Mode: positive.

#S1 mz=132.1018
84.960[16];
86.097[100] C5H12N+ loss of CH2O2;
87.099[3];
88.039[5] C3H6NO2+ loss of C3H8;
113.944[7];
116.029[5];
116.070[6] C5H10NO2+ loss of CH4;
132.101[71] C6H14NO2+ (precursor)
-> Ion C6H14NO2+, likely [M+H]+ of C6H13NO2; structure open. Class: Carboxylic acids and derivatives. RT = 21 s.
Chance of each structure for C6H13NO2 [M+H]+: 0.10 2-(propylamino)propanoic acid, CCCNC(C)C(=O)O; 0.09 Leucine, CC(C)CC(N)C(=O)O; 0.81 something else

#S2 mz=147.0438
91.054[7] C7H7+ loss of C2O2;
96.995[2];
102.017[1];
119.050[13] C8H7O+ loss of CO;
128.049[2];
130.010[1];
147.044[100] C9H7O2+ (precursor)
-> Composition C9H7O2+; not identified further. RT = 85 s

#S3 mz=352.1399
90.060[1];
143.071[1];
144.078[3];
145.052[1];
147.044[1];
158.060[1];
160.075[2] C10H10NO+ loss of C7H12O6;
173.084[1];
174.059[2];
190.086[41] C11H12NO2+ loss of C6H10O5;
190.126[1];
191.090[6];
192.087[2] C7H14NO5+ loss of C10H8O2;
232.100[1];
269.337[1];
276.053[1];
292.114[1];
306.957[1];
349.063[1];
350.121[1];
350.149[1];
352.139[100] C17H22NO7+ (precursor)
-> Ion C17H22NO7+, likely [M+H]+ of C17H21NO7; structure open. RT = 86 s.
Chance of each structure for C17H21NO7 [M+H]+: 0.12 Cn1c(=O)cc(COC2OC(CO)C(O)C(O)C2O)c2ccccc21 (in silico); 0.09 Cn1c(COC2OC(CO)C(O)C(O)C2O)cc(=O)c2ccccc21 (in silico); 0.79 something else

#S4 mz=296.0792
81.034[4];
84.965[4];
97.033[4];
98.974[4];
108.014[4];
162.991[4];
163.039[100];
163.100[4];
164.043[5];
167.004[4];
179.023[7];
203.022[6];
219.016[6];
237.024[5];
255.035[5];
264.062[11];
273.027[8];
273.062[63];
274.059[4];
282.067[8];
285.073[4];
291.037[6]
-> Unassigned. RT = 94 s

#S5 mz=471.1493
129.056[9];
131.048[2];
163.039[100] C9H7O3+;
164.038[12];
193.047[2];
273.073[2];
325.091[45] C15H17O8+ loss of C6H10O4;
326.096[7]
-> Ion C21H27O12+, likely [M+H]+ of C21H26O12; structure open. RT = 95 s.
Chance of each structure for C21H26O12 [M+H]+: 0.43 CC1OC(OCC2OC(Oc3ccc4ccc(=O)oc4c3)C(O)C(O)C2O)C(O)C(O)C1O; 0.06 CC1OC(OC2C(Oc3ccc4ccc(=O)oc4c3)OC(CO)C(O)C2O)C(O)C(O)C1O; 0.51 something else

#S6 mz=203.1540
144.081[83] C10H10N+ loss of C3H9N;
145.084[10];
155.061[3];
203.154[100] C13H19N2+ (precursor)
-> Composition C13H19N2+; not identified further. RT = 97 s.
Chance of each structure for C13H19N2 [M]+: 0.30 N,N,N-trimethyltryptamine, C[N+](C)(C)CCc1c[nH]c2ccccc12; 0.70 something else

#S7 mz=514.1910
85.030[5];
127.036[4];
129.056[4];
163.008[4];
191.059[8];
200.033[3];
206.080[100] C11H12NO3+;
207.066[6] C11H11O4+;
207.086[16];
208.064[4];
248.133[3];
339.418[3];
351.113[3];
352.999[3];
364.008[3];
368.136[20] C17H22NO8+ loss of C6H10O4;
369.120[6];
395.818[3];
427.173[3];
469.010[3];
510.268[4];
511.187[8]
-> Ion C23H32NO12+, likely [M+H]+ of C23H31NO12; structure open. Class: Quinolines and derivatives. RT = 148 s.
Chance of each structure for C23H31NO12 [M+H]+: 0.14 COc1cc(=O)n(C)c2c(OC3OC(COC4OC(C)C(O)C(O)C4O)C(O)C(O)C3O)cccc12 (in silico); 0.86 something else

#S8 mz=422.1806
97.032[3];
149.026[3];
151.035[3];
188.071[24] C11H10NO2+;
200.070[6] C12H10NO2+;
201.078[4];
212.059[4];
218.126[4];
219.015[4] C7H7O8+;
224.110[5];
242.117[79] C15H16NO2+ loss of C6H12O6;
243.122[14];
253.034[3];
259.090[4];
260.128[26] C15H18NO3+ loss of C6H10O5;
261.081[7];
261.129[7];
271.131[3];
342.317[5];
353.101[3];
391.003[3];
422.181[100] C21H28NO8+ (precursor)
-> Ion C21H28NO8+, likely [M+H]+ of C21H27NO8; structure open. Class: Quinolines and derivatives. RT = 151 s

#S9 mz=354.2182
102.975[5];
140.070[4] C7H10NO2+;
158.077[6];
158.995[6];
162.010[5];
162.091[100] C10H12NO+ loss of C11H16N2O;
163.097[7];
167.071[5];
176.108[8] C11H14NO+ loss of C10H14N2O;
189.071[5] C15H9+ loss of C6H19N3O2;
199.034[5];
221.044[5];
221.066[5];
226.993[5];
265.085[9];
269.903[5];
286.077[5];
312.101[7];
346.022[5];
350.064[5];
352.136[7];
354.218[93] C21H28N3O2+ (precursor)
-> Ion C21H28N3O2+, likely [M+H]+ of C21H27N3O2; structure open. RT = 160 s.
Chance of each structure for C21H27N3O2 [M+H]+: 0.20 N-[4-(3-benzamidopropylamino)butyl]benzamide, O=C(NCCCCNCCCNC(=O)c1ccccc1)c1ccccc1; 0.03 N-[4-[3-aminopropyl(benzoyl)amino]butyl]benzamide, NCCCN(CCCCNC(=O)c1ccccc1)C(=O)c1ccccc1; 0.77 something else

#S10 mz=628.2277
85.030[8];
129.054[5] C6H9O3+;
153.019[23] C7H5O4+;
177.053[9] C10H9O3+;
201.006[6];
219.025[5];
251.023[6] C4H11O12+;
286.043[6];
301.069[7] C16H13O6+;
303.085[100] C16H15O6+;
304.089[13];
331.097[11] C21H15O4+;
377.054[25] C10H17O15+;
378.059[7];
395.066[13];
396.068[6];
449.145[18];
450.150[5];
465.144[10];
466.147[5];
476.112[20];
503.088[5]
-> Hesperidin, COc1ccc(C2CC(=O)c3c(O)cc(OC4OC(COC5OC(C)C(O)C(O)C5O)C(O)C(O)C4O)cc3O2)cc1O or a close isomer (C28H34O15, [M+NH4]+). RT = 168 s.
Chance of each structure for C28H34O15 [M+NH4]+: 0.35 Hesperidin, COc1ccc(C2CC(=O)c3c(O)cc(OC4OC(COC5OC(C)C(O)C(O)C5O)C(O)C(O)C4O)cc3O2)cc1O; 0.11 Neohesperidin, COc1ccc(C2CC(=O)c3c(O)cc(OC4OC(CO)C(O)C(O)C4OC4OC(C)C(O)C(O)C4O)cc3O2)cc1O; 0.04 Clematin, COc1cc(C2CC(=O)c3c(O)cc(OC4OC(COC5OC(C)C(O)C(O)C5O)C(O)C(O)C4O)cc3O2)ccc1O; 0.50 something else

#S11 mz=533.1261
99.044[3] C5H7O2+;
175.037[5] C8H8NaO3+;
221.193[4];
234.117[5];
240.023[3];
245.083[3];
285.079[10] C9H17O10+;
307.093[4] C17H16NaO4+;
337.132[3];
375.414[3];
447.128[19];
448.154[3];
458.316[3];
463.045[3] C18H16NaO13+ loss of C5H10;
463.104[4];
483.095[3];
489.137[22] C22H26NaO11+ loss of CO2;
490.103[4];
490.133[7];
516.120[3];
528.508[3];
533.126[100] C23H26NaO13+ (precursor)
-> Composition C23H26NaO13+; not identified further. RT = 174 s

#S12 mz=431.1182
137.059[4] C8H9O2+;
165.054[14] C9H9O3+;
183.065[100] C9H11O4+;
184.066[8];
431.119[13] C18H23O12+ (precursor)
-> Ion C18H23O12+, likely [M+H]+ of C18H22O12; structure open. Class: Organooxygen compounds. RT = 175 s

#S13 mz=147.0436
106.993[9];
114.971[3];
119.049[37] C8H7O+ loss of CO;
125.000[8];
134.011[9];
143.993[4];
147.045[100] C9H7O2+ (precursor)
-> Composition C9H7O2+; not identified further. RT = 176 s

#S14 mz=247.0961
119.050[1] C8H7O+ loss of C6H8O3;
131.047[1];
133.025[1];
136.921[1];
147.043[1] C9H7O2+ loss of C5H8O2;
158.069[1];
175.038[11] C10H7O3+ loss of C4H8O;
176.047[6];
177.053[1];
189.053[2] C11H9O3+ loss of C3H6O;
197.058[1] C13H9O2+ loss of CH6O2;
200.051[1];
201.092[1] C13H13O2+ loss of CH2O2;
211.073[1] C14H11O2+ loss of 2 H2O;
213.054[4] C13H9O3+ loss of CH6O;
214.063[5];
215.064[1];
227.067[1];
229.086[18] C14H13O3+ loss of H2O;
230.087[3];
242.116[1];
247.096[100] C14H15O4+ (precursor)
-> [M+H]+ of C14H14O4. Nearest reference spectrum Marmesin, o1c(=O)ccc2cc3c(cc12)OC(C(C)(C)O)C3; the fit is partial, so an isomer is as likely. The spectrum does not separate it from Aegelinol (CC1(C)Oc2cc3oc(=O)ccc3cc2CC1O). (Phenylpropanoids and polyketides > Coumarins and derivatives). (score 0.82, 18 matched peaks). RT = 189 s

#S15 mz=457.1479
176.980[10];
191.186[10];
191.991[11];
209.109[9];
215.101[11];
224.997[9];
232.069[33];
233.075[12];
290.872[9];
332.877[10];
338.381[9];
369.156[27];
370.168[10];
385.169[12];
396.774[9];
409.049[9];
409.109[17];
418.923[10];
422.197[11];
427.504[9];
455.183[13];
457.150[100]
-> Not annotated. RT = 189 s

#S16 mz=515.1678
188.076[3];
229.085[5] C14H13O3+;
247.098[2];
267.069[4];
269.079[100];
270.079[11];
271.078[3];
287.087[27] C14H16NaO5+;
395.135[2];
402.095[2];
515.161[3] C28H28NaO8+ (precursor)
-> Composition C28H28NaO8+; not identified further. RT = 190 s

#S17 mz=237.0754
147.044[2] C9H7O2+ loss of C3H6O3;
148.050[4];
151.039[2] C8H7O3+ loss of C4H6O2;
163.037[2];
175.037[3] C10H7O3+ loss of C2H6O2;
176.048[11];
177.050[1];
178.060[2];
181.086[1] C10H13O3+ loss of C2O2;
191.035[2];
192.047[1];
193.050[9] C10H9O4+ loss of C2H4O;
194.057[3];
203.932[1];
204.042[3];
205.049[1] C11H9O4+ loss of CH4O;
207.027[9] C10H7O5+ loss of C2H6;
208.036[2];
212.963[3];
221.043[2] C11H9O5+ loss of CH4;
222.050[9];
237.075[100] C12H13O5+ (precursor)
-> Composition C12H13O5+; not identified further. RT = 198 s

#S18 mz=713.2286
100.922[2];
141.055[4];
147.045[5] C9H7O2+;
165.057[3];
175.038[22] C10H7O3+;
183.065[31] C9H11O4+;
184.067[3];
190.070[2];
207.066[100] C11H11O4+;
208.067[9];
215.110[2];
225.077[2];
241.120[2];
309.091[4];
351.112[4] C10H23O13+;
369.120[26] C17H21O9+;
370.125[4];
379.871[2];
425.091[2];
457.147[3];
537.260[2];
573.601[2]
-> Ion C32H41O18+, likely [M+H]+ of C32H40O18; structure open. RT = 201 s

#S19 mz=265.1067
115.054[10] C9H7+ loss of C5H10O5;
117.070[17] C9H9+ loss of C5H8O5;
130.040[7];
139.056[7];
145.066[50] C10H9O+ loss of C4H8O4;
146.063[8];
147.051[10];
147.081[6] C10H11O+ loss of C4H6O4;
155.061[10];
173.059[72] C11H9O2+ loss of C3H8O3;
184.036[7];
190.064[27];
198.972[7];
203.073[18];
205.085[100] C12H13O3+ loss of C2H4O2;
206.056[12];
206.097[15];
217.084[44] C13H13O3+ loss of CH4O2;
223.099[12];
235.097[23] C13H15O4+ loss of CH2O;
236.094[8];
247.095[11] C14H15O4+ loss of H2O
-> Composition C14H17O5+; not identified further. RT = 213 s

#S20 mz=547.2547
159.116[20] C12H15+;
161.134[16];
173.133[15] C13H17+;
181.103[21];
195.118[16] C15H15+;
263.141[17] C19H19O+;
271.133[17] C17H19O3+;
311.209[13];
321.178[13];
337.183[17] C15H29O8+;
355.194[22] C15H31O9+ loss of C14H8O;
395.180[13];
405.207[29];
423.219[72];
424.218[16];
433.203[24];
441.227[17] C26H33O6+ loss of C3H6O4;
451.208[31] C27H31O6+ loss of C2H8O4;
469.222[100] C27H33O7+ loss of C2H6O3;
470.225[25];
487.235[67] C27H35O8+ loss of C2H4O2;
547.260[47]
-> Composition C29H39O10+; not identified further. RT = 224 s

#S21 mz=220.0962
130.068[2];
131.072[5];
159.068[39];
160.069[2];
162.054[4] C9H8NO2+ loss of C3H6O;
175.064[1];
176.070[6] C10H10NO2+ loss of C2H4O;
177.069[1];
186.054[3] C11H8NO2+ loss of CH6O;
187.062[11];
188.063[1];
190.045[1];
198.956[1];
204.057[1];
205.073[16];
206.078[2];
209.135[1];
211.051[1];
220.097[100] C12H14NO3+ (precursor)
-> Composition C12H14NO3+; not identified further. RT = 231 s

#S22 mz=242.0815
78.878[1];
81.072[1];
134.067[1];
134.899[1];
144.081[1] C10H10N+ loss of C4H2O3;
157.046[1];
167.057[1];
168.082[1];
173.083[1];
181.051[1];
185.048[1];
195.020[1];
196.076[1] C13H10NO+ loss of CH2O2;
197.078[1];
199.060[1];
200.069[6] C12H10NO2+ loss of C2H2O;
215.078[1];
224.067[1];
226.180[1];
227.057[13];
228.066[2] C13H10NO3+ loss of CH2;
242.080[100] C14H12NO3+ (precursor)
-> Ion C14H12NO3+, likely [M+H]+ of C14H11NO3; structure open. RT = 256 s.
Chance of each structure for C14H11NO3 [M+H]+: 0.49 1,3-dihydroxy-N-methylacridone, Cn1c2ccccc2c(=O)c2c(O)cc(O)cc21; 0.06 3,8-dihydroxy-5-methylphenanthridin-6-one, Cn1c(=O)c2cc(O)ccc2c2ccc(O)cc21; 0.05 1,3-dihydroxy-8-methyl-10H-acridin-9-one, Cc1cccc2[nH]c3cc(O)cc(O)c3c(=O)c12; 0.40 something else

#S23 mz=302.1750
142.065[20] C10H8N+ loss of C8H16O3;
143.071[4];
144.078[3];
156.082[9] C11H10N+ loss of C7H14O3;
180.083[7];
181.089[29];
182.094[6];
184.112[5] C13H14N+ loss of C5H10O3;
196.112[13] C14H14N+ loss of C4H10O3;
212.108[10] C14H14NO+ loss of C4H10O2;
214.123[100] C14H16NO+ loss of C4H8O2;
215.127[12];
228.140[3];
230.119[8] C14H16NO2+ loss of C4H8O;
238.158[4];
242.117[20] C15H16NO2+ loss of C3H8O;
243.116[5];
256.171[10] C17H22NO+ loss of CH2O2;
266.151[4];
284.165[42] C18H22NO2+ loss of H2O;
285.167[8];
302.174[34] C18H24NO3+ (precursor)
-> Composition C18H24NO3+; not identified further. Class: Indoles and derivatives. RT = 272 s

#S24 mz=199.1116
128.061[5];
129.069[8] C10H9+ loss of C4H6O;
131.048[2] C9H7O+ loss of C5H8;
141.070[3] C11H9+ loss of C3H6O;
145.065[5] C10H9O+ loss of C4H6;
155.056[2];
156.091[3];
157.064[31] C11H9O+ loss of C3H6;
158.001[2];
158.070[19];
159.078[2];
165.069[5] C13H9+ loss of CH6O;
166.073[5];
169.064[8] C12H9O+ loss of C2H6;
170.070[7];
171.082[16] C12H11O+ loss of C2H4;
171.118[6] C13H15+ loss of CO;
172.084[2];
174.973[4];
183.081[5] C13H11O+ loss of CH4;
184.088[19];
199.111[100] C14H15O+ (precursor)
-> Composition C14H15O+; not identified further. RT = 277 s

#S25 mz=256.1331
77.038[2];
95.049[1];
105.034[49] C7H5O+ loss of C9H13NO;
105.072[2];
106.037[5];
120.057[2];
135.080[55] C9H11O+ loss of C7H7NO;
136.084[4];
148.075[2];
162.025[1];
189.051[1];
227.065[2];
229.047[1];
234.951[1];
252.950[1];
256.133[100] C16H18NO2+ (precursor)
-> Composition C16H18NO2+; not identified further. Class: Benzene and substituted derivatives. RT = 279 s

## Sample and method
Organism or sample type: Citrus sinensis
Mass spectrometer: maXis 4G
Preparation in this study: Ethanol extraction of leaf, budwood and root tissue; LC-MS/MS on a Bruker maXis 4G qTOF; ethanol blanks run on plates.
Material: Roots
Setting: orchard grove
Health: Survivor
Extract: ethanol
Strain: Hamlin scion
Disease rating: 1
Genotype: rootstock Swingle
Dataset: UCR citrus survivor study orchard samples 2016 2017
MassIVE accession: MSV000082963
